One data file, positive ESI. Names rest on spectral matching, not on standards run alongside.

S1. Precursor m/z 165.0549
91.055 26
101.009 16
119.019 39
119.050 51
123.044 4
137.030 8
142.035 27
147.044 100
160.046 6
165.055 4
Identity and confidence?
Ion formula C9H9O3+; adduct and structure open. Class: Cinnamic acids and derivatives. Confidence 1.00. Collision energy 27.5.
Peak formulas, by exact mass: 91.055 C7H7+ loss of C2H2O3; 119.050 C8H7O+ loss of CH2O2; 147.044 C9H7O2+ loss of H2O; 165.055 precursor

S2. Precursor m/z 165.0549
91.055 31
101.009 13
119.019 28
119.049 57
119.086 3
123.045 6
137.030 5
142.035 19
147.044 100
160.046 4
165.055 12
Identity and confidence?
Ion formula C9H9O3+; adduct and structure open. Class: Cinnamic acids and derivatives. Confidence 1.00. Collision energy 27.5.
Peak formulas, by exact mass: 91.055 C7H7+ loss of C2H2O3; 119.049 C8H7O+ loss of CH2O2; 123.045 C7H7O2+ loss of C2H2O; 147.044 C9H7O2+ loss of H2O; 165.055 precursor

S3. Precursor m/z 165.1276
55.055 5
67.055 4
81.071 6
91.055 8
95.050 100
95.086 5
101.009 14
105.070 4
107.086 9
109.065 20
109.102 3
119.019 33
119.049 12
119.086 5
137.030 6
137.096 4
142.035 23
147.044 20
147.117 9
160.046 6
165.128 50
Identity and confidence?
Ion formula C11H17O+; adduct and structure open. Confidence 1.00. Collision energy 27.5.
Peak formulas, by exact mass: 55.055 C4H7+; 81.071 C6H9+ loss of C5H8O; 91.055 C7H7+ loss of C4H10O; 95.050 C6H7O+ loss of C5H10; 95.086 C7H11+ loss of C4H6O; 105.070 C8H9+ loss of C3H8O; 107.086 C8H11+ loss of C3H6O; 109.065 C7H9O+ loss of C4H8; 119.086 C9H11+ loss of C2H6O; 137.096 C9H13O+ loss of C2H4; 147.117 C11H15+ loss of H2O; 165.128 precursor

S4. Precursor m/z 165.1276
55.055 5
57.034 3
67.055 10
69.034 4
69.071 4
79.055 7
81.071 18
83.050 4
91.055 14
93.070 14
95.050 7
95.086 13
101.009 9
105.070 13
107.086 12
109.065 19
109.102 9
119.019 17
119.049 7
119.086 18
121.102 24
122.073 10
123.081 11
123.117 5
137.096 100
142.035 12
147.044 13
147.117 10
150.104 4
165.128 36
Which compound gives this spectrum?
Ion formula C11H17O+; adduct and structure open. Confidence 1.00. Collision energy 27.5.
Peak formulas, by exact mass: 55.055 C4H7+; 67.055 C5H7+ loss of C6H10O; 69.071 C5H9+ loss of C6H8O; 79.055 C6H7+ loss of C5H10O; 81.071 C6H9+ loss of C5H8O; 91.055 C7H7+ loss of C4H10O; 93.070 C7H9+ loss of C4H8O; 95.050 C6H7O+ loss of C5H10; 95.086 C7H11+ loss of C4H6O; 105.070 C8H9+ loss of C3H8O; 107.086 C8H11+ loss of C3H6O; 109.065 C7H9O+ loss of C4H8; 109.102 C8H13+ loss of C3H4O; 119.086 C9H11+ loss of C2H6O; 121.102 C9H13+ loss of C2H4O; 123.081 C8H11O+ loss of C3H6; 123.117 C9H15+ loss of C2H2O; 137.096 C9H13O+ loss of C2H4; 147.117 C11H15+ loss of H2O; 165.128 precursor

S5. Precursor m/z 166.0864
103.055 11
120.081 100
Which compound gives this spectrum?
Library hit: Phenylalanine; C9H11NO2; [M+H]+; NC(Cc1ccccc1)C(=O)O. (Carboxylic acids and derivatives). Collision energy 27.5.
Peak formulas, by exact mass: 103.055 C8H7+ loss of CH5NO2; 120.081 C8H10N+ loss of CH2O2

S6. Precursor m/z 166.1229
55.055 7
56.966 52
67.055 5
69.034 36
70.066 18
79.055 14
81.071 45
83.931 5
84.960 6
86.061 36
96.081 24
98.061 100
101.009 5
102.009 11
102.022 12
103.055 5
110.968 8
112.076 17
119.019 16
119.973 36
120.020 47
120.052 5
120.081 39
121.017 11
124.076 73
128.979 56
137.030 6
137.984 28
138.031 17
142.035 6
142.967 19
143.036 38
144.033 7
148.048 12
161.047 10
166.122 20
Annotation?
Ion formula C10H16NO+; adduct and structure open. Confidence 1.00. Collision energy 27.5.
Peak formulas, by exact mass: 55.055 C4H7+; 67.055 C5H7+ loss of C5H9NO; 69.034 C4H5O+ loss of C6H11N; 70.066 C4H8N+ loss of C6H8O; 79.055 C6H7+ loss of C4H9NO; 81.071 C6H9+ loss of C4H7NO; 86.061 C4H8NO+ loss of C6H8; 96.081 C6H10N+ loss of C4H6O; 98.061 C5H8NO+ loss of C5H8; 103.055 C8H7+ loss of C2H9NO; 112.076 C6H10NO+ loss of C4H6; 120.081 C8H10N+ loss of C2H6O; 124.076 C7H10NO+ loss of C3H6; 166.122 precursor

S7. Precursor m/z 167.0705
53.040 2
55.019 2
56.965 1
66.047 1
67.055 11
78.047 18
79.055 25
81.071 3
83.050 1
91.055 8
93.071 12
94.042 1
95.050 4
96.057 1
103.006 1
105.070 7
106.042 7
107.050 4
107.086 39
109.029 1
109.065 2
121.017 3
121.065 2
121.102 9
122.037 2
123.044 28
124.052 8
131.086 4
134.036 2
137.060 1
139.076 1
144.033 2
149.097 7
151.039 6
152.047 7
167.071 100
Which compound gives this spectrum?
Ion formula C9H11O3+; adduct and structure open. Confidence 1.00. Collision energy 27.5.
Peak formulas, by exact mass: 53.040 C4H5+; 55.019 C3H3O+; 67.055 C5H7+; 78.047 C6H6+•; 79.055 C6H7+ loss of C3H4O3; 81.071 C6H9+ loss of C3H2O3; 91.055 C7H7+ loss of C2H4O3; 93.071 C7H9+ loss of C2H2O3; 95.050 C6H7O+ loss of C3H4O2; 105.070 C8H9+ loss of CH2O3; 106.042 C7H6O+•; 107.050 C7H7O+ loss of C2H4O2; 109.065 C7H9O+ loss of C2H2O2; 121.065 C8H9O+ loss of CH2O2; 123.044 C7H7O2+ loss of C2H4O; 124.052 C7H8O2+•; 151.039 C8H7O3+ loss of CH4; 152.047 C8H8O3+•; 167.071 precursor
Possible structures for C9H12O4 [M+H-H2O]+ (probability): COc1cc(CO)cc(OC)c1O, p=29%; something else, p=71%

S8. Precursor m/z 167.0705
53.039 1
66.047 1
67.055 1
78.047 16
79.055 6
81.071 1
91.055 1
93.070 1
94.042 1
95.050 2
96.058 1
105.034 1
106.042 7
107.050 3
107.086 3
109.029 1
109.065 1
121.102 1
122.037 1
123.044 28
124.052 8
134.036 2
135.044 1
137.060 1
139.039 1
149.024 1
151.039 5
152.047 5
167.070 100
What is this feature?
Ion formula C9H11O3+; adduct and structure open. Confidence 1.00. Collision energy 27.5.
Peak formulas, by exact mass: 53.039 C4H5+; 67.055 C5H7+; 78.047 C6H6+•; 79.055 C6H7+ loss of C3H4O3; 81.071 C6H9+ loss of C3H2O3; 91.055 C7H7+ loss of C2H4O3; 93.070 C7H9+ loss of C2H2O3; 95.050 C6H7O+ loss of C3H4O2; 105.034 C7H5O+ loss of C2H6O2; 106.042 C7H6O+•; 107.050 C7H7O+ loss of C2H4O2; 123.044 C7H7O2+ loss of C2H4O; 124.052 C7H8O2+•; 151.039 C8H7O3+ loss of CH4; 152.047 C8H8O3+•; 167.070 precursor
Possible structures for C9H12O4 [M+H-H2O]+ (probability): COc1cc(CO)cc(OC)c1O, p=29%; something else, p=71%

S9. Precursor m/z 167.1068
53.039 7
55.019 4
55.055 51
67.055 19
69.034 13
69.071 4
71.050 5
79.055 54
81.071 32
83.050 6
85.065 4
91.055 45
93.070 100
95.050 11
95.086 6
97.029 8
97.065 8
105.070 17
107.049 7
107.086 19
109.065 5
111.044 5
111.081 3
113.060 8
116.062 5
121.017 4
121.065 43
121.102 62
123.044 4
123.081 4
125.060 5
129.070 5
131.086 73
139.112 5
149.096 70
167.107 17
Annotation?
Ion formula C10H15O2+; adduct and structure open. Confidence 0.99. Collision energy 27.5.
Peak formulas, by exact mass: 53.039 C4H5+; 55.055 C4H7+; 67.055 C5H7+; 69.034 C4H5O+ loss of C6H10O; 69.071 C5H9+ loss of C5H6O2; 71.050 C4H7O+ loss of C6H8O; 79.055 C6H7+ loss of C4H8O2; 81.071 C6H9+ loss of C4H6O2; 83.050 C5H7O+ loss of C5H8O; 91.055 C7H7+ loss of C3H8O2; 93.070 C7H9+ loss of C3H6O2; 95.050 C6H7O+ loss of C4H8O; 95.086 C7H11+ loss of C3H4O2; 97.029 C5H5O2+ loss of C5H10; 97.065 C6H9O+ loss of C4H6O; 105.070 C8H9+ loss of C2H6O2; 107.049 C7H7O+ loss of C3H8O; 107.086 C8H11+ loss of C2H4O2; 109.065 C7H9O+ loss of C3H6O; 111.044 C6H7O2+ loss of C4H8; 113.060 C6H9O2+ loss of C4H6; 121.065 C8H9O+ loss of C2H6O; 121.102 C9H13+ loss of CH2O2; 123.044 C7H7O2+ loss of C3H8; 123.081 C8H11O+ loss of C2H4O; 125.060 C7H9O2+ loss of C3H6; 131.086 C10H11+ loss of 2 H2O; 139.112 C9H15O+ loss of CO; 149.096 C10H13O+ loss of H2O; 167.107 precursor

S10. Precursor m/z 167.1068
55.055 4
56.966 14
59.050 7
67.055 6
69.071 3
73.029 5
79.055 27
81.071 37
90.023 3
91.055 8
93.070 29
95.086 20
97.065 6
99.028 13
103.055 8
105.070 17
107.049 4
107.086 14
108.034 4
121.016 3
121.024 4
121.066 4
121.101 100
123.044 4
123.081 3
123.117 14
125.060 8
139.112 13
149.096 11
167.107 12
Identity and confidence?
C10H15O2+; most likely C10H14O2 as [M+H]+. No structure assigned. Confidence 0.93. Collision energy 27.5.
Peak formulas, by exact mass: 59.050 C3H7O+; 67.055 C5H7+; 73.029 C3H5O2+ loss of C7H10; 79.055 C6H7+ loss of C4H8O2; 81.071 C6H9+ loss of C4H6O2; 91.055 C7H7+ loss of C3H8O2; 93.070 C7H9+ loss of C3H6O2; 95.086 C7H11+ loss of C3H4O2; 97.065 C6H9O+ loss of C4H6O; 103.055 C8H7+ loss of C2H8O2; 105.070 C8H9+ loss of C2H6O2; 107.086 C8H11+ loss of C2H4O2; 121.101 C9H13+ loss of CH2O2; 123.044 C7H7O2+ loss of C3H8; 123.117 C9H15+ loss of CO2; 125.060 C7H9O2+ loss of C3H6; 139.112 C9H15O+ loss of CO; 149.096 C10H13O+ loss of H2O; 167.107 precursor
Possible structures for C10H14O2 [M+H]+ (probability): Nepetalactone, CC1=COC(=O)C2C(C)CCC12, p=7%; 3-propan-2-ylidene-5-prop-1-en-2-yloxolan-2-one, C=C(C)C1CC(=C(C)C)C(=O)O1, p=7%; Mintlactone, CC1=C2CCC(C)CC2OC1=O, p=4%; 2,4-dimethyl-3-(2-methylprop-1-enyl)-2H-furan-5-one, CC(C)=CC1=C(C)C(=O)OC1C, p=4%; something else, p=78%

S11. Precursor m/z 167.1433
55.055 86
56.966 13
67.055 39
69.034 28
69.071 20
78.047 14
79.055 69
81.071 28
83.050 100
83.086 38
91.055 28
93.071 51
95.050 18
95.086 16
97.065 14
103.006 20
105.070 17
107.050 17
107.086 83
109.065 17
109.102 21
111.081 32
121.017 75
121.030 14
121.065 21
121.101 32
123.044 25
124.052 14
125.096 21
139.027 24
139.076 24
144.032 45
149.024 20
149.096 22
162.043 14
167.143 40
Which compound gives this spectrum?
C11H19O+; most likely C11H18O as [M+H]+. No structure assigned. Confidence 0.94. Collision energy 27.5.
Peak formulas, by exact mass: 55.055 C4H7+; 67.055 C5H7+; 69.034 C4H5O+ loss of C7H14; 69.071 C5H9+ loss of C6H10O; 78.047 C6H6+•; 79.055 C6H7+ loss of C5H12O; 81.071 C6H9+ loss of C5H10O; 83.050 C5H7O+ loss of C6H12; 83.086 C6H11+ loss of C5H8O; 91.055 C7H7+ loss of C4H12O; 93.071 C7H9+ loss of C4H10O; 95.050 C6H7O+ loss of C5H12; 95.086 C7H11+ loss of C4H8O; 97.065 C6H9O+ loss of C5H10; 105.070 C8H9+ loss of C3H10O; 107.086 C8H11+ loss of C3H8O; 109.065 C7H9O+ loss of C4H10; 109.102 C8H13+ loss of C3H6O; 111.081 C7H11O+ loss of C4H8; 121.101 C9H13+ loss of C2H6O; 125.096 C8H13O+ loss of C3H6; 167.143 precursor

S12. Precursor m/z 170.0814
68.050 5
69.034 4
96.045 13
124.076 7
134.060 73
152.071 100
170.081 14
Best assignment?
pyridoxine, C8H11NO3, [M+H]+, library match (level 2). SMILES Cc1ncc(CO)c(CO)c1O. Compound class: Organoheterocyclic compounds / Pyridines and derivatives. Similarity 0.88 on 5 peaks. Collision energy 27.5.
Peak formulas, by exact mass: 124.076 C7H10NO+ loss of CH2O2; 134.060 C8H8NO+ loss of 2 H2O; 152.071 C8H10NO2+ loss of H2O; 170.081 precursor

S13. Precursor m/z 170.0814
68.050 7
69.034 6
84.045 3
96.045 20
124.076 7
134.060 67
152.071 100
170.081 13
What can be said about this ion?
pyridoxine, C8H11NO3, [M+H]+, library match (level 2). SMILES Cc1ncc(CO)c(CO)c1O. Belongs to Organoheterocyclic compounds / Pyridines and derivatives. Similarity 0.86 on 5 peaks. Collision energy 27.5.
Peak formulas, by exact mass: 124.076 C7H10NO+ loss of CH2O2; 134.060 C8H8NO+ loss of 2 H2O; 152.071 C8H10NO2+ loss of H2O; 170.081 precursor

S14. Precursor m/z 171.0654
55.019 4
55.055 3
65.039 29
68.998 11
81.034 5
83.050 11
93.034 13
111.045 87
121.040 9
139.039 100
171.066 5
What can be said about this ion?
C8H11O4+; most likely C8H10O4 as [M+H]+. No structure assigned. Confidence 0.92. Collision energy 27.5.
Peak formulas, by exact mass: 65.039 C5H5+; 68.998 C3HO2+; 81.034 C5H5O+ loss of C3H6O3; 83.050 C5H7O+ loss of C3H4O3; 93.034 C6H5O+ loss of C2H6O3; 111.045 C6H7O2+ loss of C2H4O2; 139.039 C7H7O3+ loss of CH4O; 171.066 precursor

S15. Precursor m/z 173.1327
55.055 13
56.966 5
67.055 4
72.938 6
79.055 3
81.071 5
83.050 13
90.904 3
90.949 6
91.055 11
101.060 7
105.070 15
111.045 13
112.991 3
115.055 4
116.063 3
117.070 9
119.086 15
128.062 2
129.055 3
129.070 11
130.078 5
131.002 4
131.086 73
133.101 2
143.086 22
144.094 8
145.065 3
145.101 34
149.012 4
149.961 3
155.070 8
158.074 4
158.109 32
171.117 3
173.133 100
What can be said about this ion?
Ion formula C13H17+; adduct and structure open. Confidence 1.00. Collision energy 27.5.
Peak formulas, by exact mass: 55.055 C4H7+; 67.055 C5H7+; 81.071 C6H9+ loss of C7H8; 91.055 C7H7+ loss of C6H10; 105.070 C8H9+ loss of C5H8; 115.055 C9H7+ loss of C4H10; 117.070 C9H9+ loss of C4H8; 119.086 C9H11+ loss of C4H6; 129.070 C10H9+ loss of C3H8; 131.086 C10H11+ loss of C3H6; 143.086 C11H11+ loss of C2H6; 144.094 C11H12+•; 145.101 C11H13+ loss of C2H4; 158.109 C12H14+•; 173.133 precursor

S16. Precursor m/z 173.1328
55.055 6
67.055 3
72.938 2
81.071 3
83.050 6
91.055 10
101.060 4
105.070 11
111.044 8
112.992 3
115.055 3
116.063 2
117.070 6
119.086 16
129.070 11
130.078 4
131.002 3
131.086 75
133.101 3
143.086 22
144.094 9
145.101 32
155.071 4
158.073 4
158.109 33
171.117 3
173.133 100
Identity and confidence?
Ion formula C13H17+; adduct and structure open. Confidence 1.00. Collision energy 27.5.
Peak formulas, by exact mass: 55.055 C4H7+; 67.055 C5H7+; 91.055 C7H7+ loss of C6H10; 105.070 C8H9+ loss of C5H8; 115.055 C9H7+ loss of C4H10; 117.070 C9H9+ loss of C4H8; 119.086 C9H11+ loss of C4H6; 129.070 C10H9+ loss of C3H8; 131.086 C10H11+ loss of C3H6; 143.086 C11H11+ loss of C2H6; 144.094 C11H12+•; 145.101 C11H13+ loss of C2H4; 158.109 C12H14+•; 173.133 precursor

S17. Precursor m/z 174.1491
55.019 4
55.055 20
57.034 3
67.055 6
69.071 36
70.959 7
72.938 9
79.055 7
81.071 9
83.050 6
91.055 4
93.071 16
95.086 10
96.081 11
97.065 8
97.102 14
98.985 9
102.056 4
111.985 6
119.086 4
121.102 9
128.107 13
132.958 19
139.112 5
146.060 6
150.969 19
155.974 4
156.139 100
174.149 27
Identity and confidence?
C9H20NO2+; most likely C9H19NO2 as [M+H]+. No structure assigned. Confidence 0.96. Collision energy 27.5.
Peak formulas, by exact mass: 55.019 C3H3O+; 55.055 C4H7+; 67.055 C5H7+; 69.071 C5H9+; 79.055 C6H7+ loss of C3H13NO2; 81.071 C6H9+ loss of C3H11NO2; 83.050 C5H7O+ loss of C4H13NO; 93.071 C7H9+ loss of C2H11NO2; 95.086 C7H11+ loss of C2H9NO2; 96.081 C6H10N+ loss of C3H10O2; 97.065 C6H9O+ loss of C3H11NO; 97.102 C7H13+ loss of C2H7NO2; 102.056 C4H8NO2+ loss of C5H12; 121.102 C9H13+ loss of 2 H2O + NH3; 128.107 C7H14NO+ loss of C2H6O; 139.112 C9H15O+ loss of H2O + NH3; 156.139 C9H18NO+ loss of H2O; 174.149 precursor
Possible structures for C9H19NO2 [M+H]+ (probability): 9-aminononanoic acid, NCCCCCCCCC(=O)O, p=49%; something else, p=51%

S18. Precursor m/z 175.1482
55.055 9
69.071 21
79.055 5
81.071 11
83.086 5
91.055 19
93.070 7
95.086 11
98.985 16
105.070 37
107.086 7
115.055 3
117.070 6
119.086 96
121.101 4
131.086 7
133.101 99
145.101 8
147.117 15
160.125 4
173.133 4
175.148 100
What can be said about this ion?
Ion formula C13H19+; adduct and structure open. Confidence 1.00. Collision energy 27.5.
Peak formulas, by exact mass: 55.055 C4H7+; 69.071 C5H9+; 79.055 C6H7+ loss of C7H12; 81.071 C6H9+ loss of C7H10; 83.086 C6H11+ loss of C7H8; 91.055 C7H7+ loss of C6H12; 93.070 C7H9+ loss of C6H10; 95.086 C7H11+ loss of C6H8; 105.070 C8H9+ loss of C5H10; 107.086 C8H11+ loss of C5H8; 117.070 C9H9+ loss of C4H10; 119.086 C9H11+ loss of C4H8; 121.101 C9H13+ loss of C4H6; 131.086 C10H11+ loss of C3H8; 133.101 C10H13+ loss of C3H6; 145.101 C11H13+ loss of C2H6; 147.117 C11H15+ loss of C2H4; 175.148 precursor
Possible structures for C13H20O [M+H-H2O]+ (probability): 2,5,5-trimethyl-1,3,6,7-tetrahydronaphthalen-2-ol, CC1(O)CC=C2C(=CCCC2(C)C)C1, p=12%; CC1=CC2=CC(O)CC(C)(C)C2CC1 (in silico), p=3%; something else, p=85%

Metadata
Species named by the depositors: Rhynchosia volubilis
Instrument: Q Exactive
Data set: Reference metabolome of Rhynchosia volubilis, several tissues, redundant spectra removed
